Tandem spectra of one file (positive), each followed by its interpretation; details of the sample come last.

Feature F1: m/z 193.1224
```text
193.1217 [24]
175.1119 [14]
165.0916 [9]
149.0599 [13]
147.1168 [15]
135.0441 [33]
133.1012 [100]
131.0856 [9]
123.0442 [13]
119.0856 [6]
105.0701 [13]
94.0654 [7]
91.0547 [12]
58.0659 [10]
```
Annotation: The ion is C12H17O2+. Retention 167 s.
Assigned peaks: m/z 91.0547 C7H7+ loss of C5H10O2; m/z 105.0701 C8H9+ loss of C4H8O2; m/z 119.0856 C9H11+ loss of C3H6O2; m/z 123.0442 C7H7O2+ loss of C5H10; m/z 131.0856 C10H11+ loss of C2H6O2; m/z 133.1012 C10H13+ loss of C2H4O2; m/z 135.0441 C8H7O2+ loss of C4H10; m/z 147.1168 C11H15+ loss of CH2O2; m/z 149.0599 C9H9O2+ loss of C3H8; m/z 165.0916 C10H13O2+ loss of C2H4; m/z 175.1119 C12H15O+ loss of H2O; m/z 193.1217 precursor
Possible structures for C12H16O2 [M+H]+ (probability): CC(=O)OC1CC2CC1C1CC=CC21, p=0.17; C=C(C)C1C=CC2(C)OC(=O)CC2C1, p=0.06; not listed, p=0.77

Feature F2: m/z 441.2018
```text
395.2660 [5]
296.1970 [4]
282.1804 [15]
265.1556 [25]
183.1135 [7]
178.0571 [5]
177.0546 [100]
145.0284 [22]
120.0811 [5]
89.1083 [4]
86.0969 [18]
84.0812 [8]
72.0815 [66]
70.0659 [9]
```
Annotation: Best structure, with high confidence: Diferuloyl putrescine, COc1cc(C=CC(=O)NCCCCNC(=O)C=Cc2ccc(O)c(OC)c2)ccc1O (C24H28N2O6, [M+H]+). Likely class: Cinnamic acids and derivatives. Retention 222 s.
Assigned peaks: m/z 70.0659 C4H8N+; m/z 72.0815 C4H10N+; m/z 84.0812 C5H10N+; m/z 86.0969 C5H12N+; m/z 89.1083 C4H13N2+; m/z 120.0811 C8H10N+; m/z 145.0284 C9H5O2+; m/z 177.0546 C10H9O3+ feruloyl acylium; m/z 183.1135 C9H15N2O2+; m/z 265.1556 C14H21N2O3+ from *NCCCCNC(=O)C=Cc1ccc(O)c(OC)c1
Possible structures for C24H28N2O6 [M+H]+ (probability): Diferuloyl putrescine, COc1cc(C=CC(=O)NCCCCNC(=O)C=Cc2ccc(O)c(OC)c2)ccc1O, p=0.91; not listed, p=0.09

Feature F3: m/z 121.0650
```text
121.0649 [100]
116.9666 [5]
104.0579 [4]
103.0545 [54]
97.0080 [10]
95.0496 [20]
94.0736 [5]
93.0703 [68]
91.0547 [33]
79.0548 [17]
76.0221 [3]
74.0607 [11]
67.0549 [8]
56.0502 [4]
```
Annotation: The ion is C8H9O+. Likely class: Benzene and substituted derivatives. Retention 157 s.
Assigned peaks: m/z 67.0549 C5H7+ loss of C3H2O; m/z 79.0548 C6H7+ loss of C2H2O; m/z 91.0547 C7H7+ loss of CH2O; m/z 93.0703 C7H9+ loss of CO; m/z 95.0496 C6H7O+ loss of C2H2; m/z 103.0545 C8H7+ loss of H2O; m/z 121.0649 precursor

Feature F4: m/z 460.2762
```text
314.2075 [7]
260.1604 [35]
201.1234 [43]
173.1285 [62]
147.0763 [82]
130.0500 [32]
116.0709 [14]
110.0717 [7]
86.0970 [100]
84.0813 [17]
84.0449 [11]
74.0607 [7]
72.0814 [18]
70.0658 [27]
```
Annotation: Ion C20H38N5O7+, likely [M+H]+ of C20H37N5O7; structure open. Retention 144 s.
Assigned peaks: m/z 70.0658 C4H8N+; m/z 72.0814 C4H10N+; m/z 74.0607 C3H8NO+; m/z 84.0449 C4H6NO+; m/z 84.0813 C5H10N+; m/z 86.0970 C5H12N+; m/z 110.0717 C5H8N3+; m/z 116.0709 C5H10NO2+; m/z 130.0500 C5H8NO3+; m/z 147.0763 C5H11N2O3+; m/z 173.1285 C8H17N2O2+; m/z 201.1234 C9H17N2O3+; m/z 260.1604 C11H22N3O4+; m/z 314.2075 C15H28N3O4+ loss of C5H10N2O3

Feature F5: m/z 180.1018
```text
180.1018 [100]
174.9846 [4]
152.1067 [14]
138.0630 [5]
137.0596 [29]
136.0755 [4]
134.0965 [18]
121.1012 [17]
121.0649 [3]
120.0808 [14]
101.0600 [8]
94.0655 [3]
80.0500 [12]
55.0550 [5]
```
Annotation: Tentative composition C10H14NO2+. Retention 158 s.
Assigned peaks: m/z 55.0550 C4H7+ loss of C6H7NO2; m/z 80.0500 C5H6N+ loss of C5H8O2; m/z 94.0655 C6H8N+ loss of C4H6O2; m/z 101.0600 C5H9O2+ loss of C5H5N; m/z 120.0808 C8H10N+ loss of C2H4O2; m/z 121.0649 C8H9O+ loss of C2H5NO; m/z 121.1012 C9H13+ loss of CHNO2; m/z 134.0965 C9H12N+ loss of CH2O2; m/z 136.0755 C8H10NO+ loss of C2H4O; m/z 137.0596 C8H9O2+ loss of C2H5N; m/z 152.1067 C9H14NO+ loss of CO; m/z 180.1018 precursor

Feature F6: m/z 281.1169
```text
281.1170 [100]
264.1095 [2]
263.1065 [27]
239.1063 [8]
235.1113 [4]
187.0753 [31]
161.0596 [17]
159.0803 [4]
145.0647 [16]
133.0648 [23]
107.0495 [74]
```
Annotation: The ion is C18H17O3+. Retention 195 s.
Assigned peaks: m/z 107.0495 C7H7O+ loss of C11H10O2; m/z 133.0648 C9H9O+ loss of C9H8O2; m/z 145.0647 C10H9O+ loss of C8H8O2; m/z 159.0803 C11H11O+ loss of C7H6O2; m/z 161.0596 C10H9O2+ loss of C8H8O; m/z 187.0753 C12H11O2+ loss of C6H6O; m/z 235.1113 C17H15O+ loss of CH2O2; m/z 239.1063 C16H15O2+ loss of C2H2O; m/z 263.1065 C18H15O2+ loss of H2O; m/z 281.1170 precursor

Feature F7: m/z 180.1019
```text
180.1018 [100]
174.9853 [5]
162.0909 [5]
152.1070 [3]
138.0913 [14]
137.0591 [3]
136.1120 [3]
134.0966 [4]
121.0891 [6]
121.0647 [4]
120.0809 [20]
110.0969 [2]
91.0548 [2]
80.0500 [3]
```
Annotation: The ion is C10H14NO2+. Retention 189 s.
Assigned peaks: m/z 80.0500 C5H6N+ loss of C5H8O2; m/z 91.0548 C7H7+ loss of C3H7NO2; m/z 110.0969 C7H12N+ loss of C3H2O2; m/z 120.0809 C8H10N+ loss of C2H4O2; m/z 121.0647 C8H9O+ loss of C2H5NO; m/z 121.0891 C8H11N+•; m/z 134.0966 C9H12N+ loss of CH2O2; m/z 136.1120 C9H14N+ loss of CO2; m/z 137.0591 C8H9O2+ loss of C2H5N; m/z 138.0913 C8H12NO+ loss of C2H2O; m/z 152.1070 C9H14NO+ loss of CO; m/z 162.0909 C10H12NO+ loss of H2O; m/z 180.1018 precursor

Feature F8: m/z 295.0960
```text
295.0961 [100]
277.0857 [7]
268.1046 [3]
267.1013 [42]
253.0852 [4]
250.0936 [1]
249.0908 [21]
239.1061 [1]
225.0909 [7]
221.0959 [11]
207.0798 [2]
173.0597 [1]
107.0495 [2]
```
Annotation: The ion is C18H15O4+. Retention 204 s.
Assigned peaks: m/z 107.0495 C7H7O+ loss of C11H8O3; m/z 221.0959 C16H13O+ loss of C2H2O3; m/z 225.0909 C15H13O2+ loss of C3H2O2; m/z 249.0908 C17H13O2+ loss of CH2O2; m/z 253.0852 C16H13O3+ loss of C2H2O; m/z 267.1013 C17H15O3+ loss of CO; m/z 277.0857 C18H13O3+ loss of H2O; m/z 295.0961 precursor

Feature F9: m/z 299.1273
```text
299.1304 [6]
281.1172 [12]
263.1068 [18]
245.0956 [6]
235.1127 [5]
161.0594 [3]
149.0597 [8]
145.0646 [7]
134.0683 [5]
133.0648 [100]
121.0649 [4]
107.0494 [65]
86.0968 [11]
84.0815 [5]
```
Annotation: Putatively Enterolactone (C18H18O4, [M+H]+): Oc1cccc(CC2COC(=O)C2Cc2cccc(O)c2)c1. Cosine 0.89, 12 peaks. Retention 215 s.
Assigned peaks: m/z 107.0494 C7H7O+ from *Cc1cccc(O)c1; m/z 121.0649 C8H9O+ loss of C10H10O3; m/z 133.0648 C9H9O+ loss of C9H10O3; m/z 145.0646 C10H9O+ loss of C8H10O3; m/z 149.0597 C9H9O2+ loss of C9H10O2; m/z 161.0594 C10H9O2+ loss of C8H10O2; m/z 235.1127 C17H15O+ loss of CH2O2 + H2O; m/z 245.0956 C18H13O+ loss of 3 H2O; m/z 263.1068 C18H15O2+ loss of 2 H2O; m/z 281.1172 C18H17O3+ loss of H2O; m/z 299.1304 precursor

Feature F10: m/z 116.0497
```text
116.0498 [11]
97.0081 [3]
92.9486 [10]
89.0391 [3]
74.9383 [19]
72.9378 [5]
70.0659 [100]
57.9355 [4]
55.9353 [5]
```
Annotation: No annotation. Retention 91 s.

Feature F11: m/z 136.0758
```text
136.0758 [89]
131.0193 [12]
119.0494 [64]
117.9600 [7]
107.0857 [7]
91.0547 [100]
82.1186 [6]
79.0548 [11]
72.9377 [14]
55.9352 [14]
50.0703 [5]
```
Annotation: The ion is C8H10NO+. Retention 115 s.
Assigned peaks: m/z 79.0548 C6H7+ loss of C2H3NO; m/z 91.0547 C7H7+ loss of CH3NO; m/z 119.0494 C8H7O+ loss of NH3; m/z 136.0758 precursor

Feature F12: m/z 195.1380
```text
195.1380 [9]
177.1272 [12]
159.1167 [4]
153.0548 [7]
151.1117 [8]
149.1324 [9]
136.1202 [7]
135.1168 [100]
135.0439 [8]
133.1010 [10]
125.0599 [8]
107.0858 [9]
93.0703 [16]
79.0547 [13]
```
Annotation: The ion is C12H19O2+. Retention 161 s.
Assigned peaks: m/z 79.0547 C6H7+ loss of C6H12O2; m/z 93.0703 C7H9+ loss of C5H10O2; m/z 107.0858 C8H11+ loss of C4H8O2; m/z 125.0599 C7H9O2+ loss of C5H10; m/z 133.1010 C10H13+ loss of C2H6O2; m/z 135.1168 C10H15+ loss of C2H4O2; m/z 149.1324 C11H17+ loss of CH2O2; m/z 151.1117 C10H15O+ loss of C2H4O; m/z 159.1167 C12H15+ loss of 2 H2O; m/z 177.1272 C12H17O+ loss of H2O; m/z 195.1380 precursor

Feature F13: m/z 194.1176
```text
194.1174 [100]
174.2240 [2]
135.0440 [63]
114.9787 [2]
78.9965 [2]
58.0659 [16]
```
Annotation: Ion C11H16NO2+, likely [M+H]+ of C11H15NO2; structure open. Retention 100 s.
Assigned peaks: m/z 58.0659 C3H8N+ loss of C8H8O2; m/z 135.0440 C8H7O2+ loss of C3H9N; m/z 194.1174 precursor
Possible structures for C11H15NO2 [M+H]+ (probability): 1,3-Benzodioxolylbutanamine, CCC(N)Cc1ccc2c(c1)OCO2, p=0.22; 3-[[ethyl(methyl)amino]methyl]benzoic acid, CCN(C)Cc1cccc(C(=O)O)c1, p=0.05; CNC(C)Cc1cccc(C(=O)O)c1 (in silico), p=0.03; not listed, p=0.70

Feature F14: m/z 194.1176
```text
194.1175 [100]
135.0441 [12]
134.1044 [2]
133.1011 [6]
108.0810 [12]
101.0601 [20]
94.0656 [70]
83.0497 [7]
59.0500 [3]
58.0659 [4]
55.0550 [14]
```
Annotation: The ion is C11H16NO2+. Retention 164 s.
Assigned peaks: m/z 55.0550 C4H7+ loss of C7H9NO2; m/z 58.0659 C3H8N+ loss of C8H8O2; m/z 83.0497 C5H7O+ loss of C6H9NO; m/z 94.0656 C6H8N+ loss of C5H8O2; m/z 101.0601 C5H9O2+ loss of C6H7N; m/z 108.0810 C7H10N+ loss of C4H6O2; m/z 133.1011 C10H13+ loss of CH3NO2; m/z 135.0441 C8H7O2+ loss of C3H9N; m/z 194.1175 precursor

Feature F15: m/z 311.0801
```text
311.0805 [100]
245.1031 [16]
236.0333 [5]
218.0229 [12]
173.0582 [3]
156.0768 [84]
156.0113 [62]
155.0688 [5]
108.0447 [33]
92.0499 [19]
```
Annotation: Sulfadimethoxine, C12H14N4O4S, [M+H]+, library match (level 2). SMILES COc1cc(NS(=O)(=O)c2ccc(N)cc2)nc(OC)n1 Could also be Sulfadoxine (COc1ncnc(NS(=O)(=O)c2ccc(N)cc2)c1OC). Belongs to Benzenoids / Benzene and substituted derivatives. Retention 217 s.
Assigned peaks: m/z 92.0499 C6H6N+; m/z 108.0447 C6H6NO+; m/z 156.0113 C6H6NO2S+ loss of C6H9N3O2; m/z 156.0768 C6H10N3O2+ loss of C6H5NO2S; m/z 218.0229 C6H8N3O4S+ loss of C6H7N; m/z 245.1031 C12H13N4O2+ loss of H2O2S; m/z 311.0805 precursor

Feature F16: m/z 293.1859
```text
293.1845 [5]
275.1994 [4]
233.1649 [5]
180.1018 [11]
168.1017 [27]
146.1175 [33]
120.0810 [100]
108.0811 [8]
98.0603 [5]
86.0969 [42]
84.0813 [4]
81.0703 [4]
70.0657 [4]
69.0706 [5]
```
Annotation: Ion C16H25N2O3+, likely [M+H]+ of C16H24N2O3; structure open. Likely class: Carboxylic acids and derivatives. Retention 199 s.
Assigned peaks: m/z 69.0706 C5H9+; m/z 84.0813 C5H10N+; m/z 86.0969 C5H12N+; m/z 98.0603 C5H8NO+ loss of C11H17NO2; m/z 108.0811 C7H10N+ loss of C9H15NO3; m/z 120.0810 C8H10N+ loss of C8H15NO3; m/z 146.1175 C7H16NO2+ loss of C9H9NO; m/z 168.1017 C9H14NO2+ loss of C7H11NO; m/z 180.1018 C10H14NO2+ loss of C6H11NO; m/z 233.1649 C14H21N2O+ loss of C2H4O2; m/z 293.1845 precursor
Possible structures for C16H24N2O3 [M+H]+ (probability): COC(=O)C(CC(C)C)NC(=O)C(N)Cc1ccccc1, p=0.46; COC(=O)C(Cc1ccccc1)NC(=O)C(N)CC(C)C, p=0.07; CCC(C)C(NC(=O)C(N)Cc1ccccc1)C(=O)OC (in silico), p=0.03; not listed, p=0.44

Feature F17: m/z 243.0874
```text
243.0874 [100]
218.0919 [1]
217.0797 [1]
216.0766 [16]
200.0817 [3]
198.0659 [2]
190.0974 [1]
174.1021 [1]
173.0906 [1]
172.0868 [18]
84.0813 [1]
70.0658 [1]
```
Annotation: lumichrome, C12H10N4O2, [M+H]+, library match (level 2). SMILES Cc1cc2nc3nc(O)nc(O)c3nc2cc1C Stereochemistry is not determined. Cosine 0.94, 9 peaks. Retention 193 s.
Assigned peaks: m/z 172.0868 C10H10N3+ loss of C2HNO2; m/z 198.0659 C11H8N3O+ loss of CH3NO; m/z 200.0817 C11H10N3O+ loss of HNCO; m/z 216.0766 C11H10N3O2+ loss of HCN; m/z 243.0874 precursor

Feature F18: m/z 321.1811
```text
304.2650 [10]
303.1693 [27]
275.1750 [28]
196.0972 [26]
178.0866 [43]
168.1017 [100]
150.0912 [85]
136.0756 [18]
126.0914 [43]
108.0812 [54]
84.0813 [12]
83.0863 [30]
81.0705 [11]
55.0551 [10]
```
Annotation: Ion C17H25N2O4+, likely [M+H]+ of C17H24N2O4; structure open. Retention 220 s.
Assigned peaks: m/z 55.0551 C4H7+; m/z 81.0705 C6H9+; m/z 83.0863 C6H11+; m/z 84.0813 C5H10N+; m/z 108.0812 C7H10N+; m/z 126.0914 C7H12NO+ loss of C10H13NO3; m/z 136.0756 C8H10NO+ loss of C9H15NO3; m/z 150.0912 C9H12NO+ loss of C8H13NO3; m/z 168.1017 C9H14NO2+ loss of C8H11NO2; m/z 178.0866 C10H12NO2+ loss of C7H13NO2; m/z 196.0972 C10H14NO3+ loss of C7H11NO; m/z 275.1750 C16H23N2O2+ loss of CH2O2

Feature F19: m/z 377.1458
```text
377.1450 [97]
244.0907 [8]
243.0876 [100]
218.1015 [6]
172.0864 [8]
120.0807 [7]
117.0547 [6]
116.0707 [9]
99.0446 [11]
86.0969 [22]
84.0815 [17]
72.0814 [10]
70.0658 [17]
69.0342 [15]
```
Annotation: Formula C17H20N4O6, ion [M+H]+. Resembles Riboflavin (Cc1cc2nc3c(O)nc(=O)nc-3n(CC(O)C(O)C(O)CO)c2cc1C) but not peak for peak; possibly an isomer. (Pteridines and derivatives). Retention 150 s.
Assigned peaks: m/z 69.0342 C4H5O+; m/z 99.0446 C5H7O2+; m/z 117.0547 C5H9O3+; m/z 172.0864 C10H10N3+; m/z 377.1450 precursor

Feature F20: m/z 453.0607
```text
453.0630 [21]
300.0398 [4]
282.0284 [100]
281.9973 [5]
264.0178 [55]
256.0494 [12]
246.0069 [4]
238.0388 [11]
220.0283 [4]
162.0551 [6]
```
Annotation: No confident match or formula. Retention 91 s.

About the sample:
Species: Rattus norvegicus
Acquired on: Q Exactive
Study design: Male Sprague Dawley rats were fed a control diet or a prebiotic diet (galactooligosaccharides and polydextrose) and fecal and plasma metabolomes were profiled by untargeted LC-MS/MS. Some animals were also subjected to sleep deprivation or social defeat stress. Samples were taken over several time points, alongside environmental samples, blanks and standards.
Strain: Sprague Dawley
Material: feces
Method: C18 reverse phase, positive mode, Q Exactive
Time: time point 1
Extract: methanol-water methanol-water (1:1)
Latitude and longitude as deposited: 42.06 N, 87.67 W
Treatment: prebiotic diet (GOS and polydextrose)
Project: ONR Primary - Stool and Plasma
